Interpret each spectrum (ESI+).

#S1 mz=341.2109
> 83.0496,46 "C5H7O+"
> 93.0703,14 "C7H9+"
> 95.0495,36 "C6H7O+"
> 105.0702,15 "C8H9+"
> 119.0856,34 "C9H11+"
> 121.0649,15 "C8H9O+"
> 123.0805,14
> 135.0804,19
> 137.0960,14 "C9H13O+"
> 147.0802,14 "C10H11O+"
> 149.0960,19
> 157.1010,16 "C12H13+"
> 161.0959,14 "C11H13O+"
> 173.0959,19 "C12H13O+"
> 175.0752,16 "C11H11O2+"
> 175.1115,17 "C12H15O+"
> 187.1116,17 "C13H15O+"
> 189.0908,27 "C12H13O2+"
> 189.1271,14 "C13H17O+"
> 190.0986,20 "C12H14O2+•"
> 197.1323,33 "C15H17+"
> 201.1272,13 "C14H17O+"
> 203.1064,20 "C13H15O2+"
> 207.1166,53 "C16H15+"
> 211.1115,15 "C15H15O+"
> 219.1375,13 "C14H19O2+"
> 224.1192,13 "C16H16O+•"
> 225.1271,42 "C16H17O+"
> 239.1427,52 "C17H19O+"
> 241.1219,19 "C16H17O2+"
> 253.1219,13 "C17H17O2+"
> 257.1532,100 "C17H21O2+"
> 267.1375,19 "C18H19O2+"
> 285.1480,28 "C18H21O3+"
> 309.1844,36 "C21H25O2+"
> 341.2105,24 "precursor"
Annotation: Ion formula C22H29O3+; adduct and structure open. (p = 1.00). Eluted at 613 s.

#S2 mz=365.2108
> 83.0497,13 "C5H7O+"
> 95.0496,29 "C6H7O+"
> 107.0858,11 "C8H11+"
> 109.0651,16 "C7H9O+"
> 111.0807,25 "C7H11O+"
> 121.0650,14 "C8H9O+"
> 125.0962,11 "C8H13O+"
> 127.0755,17 "C7H11O2+"
> 135.0804,17
> 143.0855,12 "C11H11+"
> 153.0909,55 "C9H13O2+"
> 157.1011,31 "C12H13+"
> 159.0804,22 "C11H11O+"
> 169.1009,13 "C13H13+"
> 171.1167,20 "C13H15+"
> 173.0960,11 "C12H13O+"
> 181.1010,12 "C14H13+"
> 183.1167,12 "C14H15+"
> 185.0961,15 "C13H13O+"
> 187.1117,13 "C13H15O+"
> 195.1168,29 "C15H15+"
> 197.0960,17 "C14H13O+"
> 199.1117,54 "C14H15O+"
> 200.1195,25 "C14H16O+•"
> 205.1221,14 "C13H17O2+"
> 211.1116,63 "C15H15O+"
> 212.1194,14 "C15H16O+•"
> 213.1273,100 "C15H17O+"
> 219.1379,11 "C14H19O2+"
> 221.1324,11 "C17H17+"
> 223.1116,11 "C16H15O+"
> 239.1428,18 "C17H19O+"
> 263.1428,15 "C19H19O+"
> 283.1691,11 "C19H23O2+"
> 347.2003,13 "C24H27O2+"
> 365.2109,60 "precursor"
Annotation: Ion formula C24H29O3+; adduct and structure open. (p = 1.00). Eluted at 614 s.

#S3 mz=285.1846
> 93.0703,13 "C7H9+"
> 95.0496,22 "C6H7O+"
> 95.0860,13 "C7H11+"
> 105.0702,13 "C8H9+"
> 107.0858,14 "C8H11+"
> 109.0651,10 "C7H9O+"
> 119.0857,20 "C9H11+"
> 121.1014,15
> 123.0806,27
> 131.0856,45 "C10H11+"
> 133.1012,31
> 135.0804,12
> 137.0961,13 "C9H13O+"
> 145.1011,12
> 147.0804,11 "C10H11O+"
> 147.1167,10 "C11H15+"
> 149.0961,33
> 151.1117,9 "C10H15O+"
> 157.1011,12 "C12H13+"
> 159.1168,20 "C12H15+"
> 161.0961,14 "C11H13O+"
> 161.1323,9 "C12H17+"
> 163.1115,10 "C11H15O+"
> 171.1167,14 "C13H15+"
> 173.1324,19 "C13H17+"
> 183.1168,22 "C14H15+"
> 185.1324,9 "C14H17+"
> 187.1116,10 "C13H15O+"
> 189.1273,17 "C13H17O+"
> 197.1325,21 "C15H17+"
> 201.1274,20 "C14H17O+"
> 211.1117,11 "C15H15O+"
> 229.1222,13 "C15H17O2+"
> 253.1220,9
> 267.1737,12 "C19H23O+"
> 285.1845,100 "precursor"
Annotation: Ion formula C19H25O2+; adduct and structure open. (p = 0.99). Eluted at 614 s.

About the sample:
Study organism: Bacillariophyta
Acquired on: Q Exactive
Preparation in this study: Culture extracts concentrated by PPL solid-phase extraction; analysed on a Q Exactive LC-MS.
Sample metadata: extract: PPL solid-phase extraction
Project: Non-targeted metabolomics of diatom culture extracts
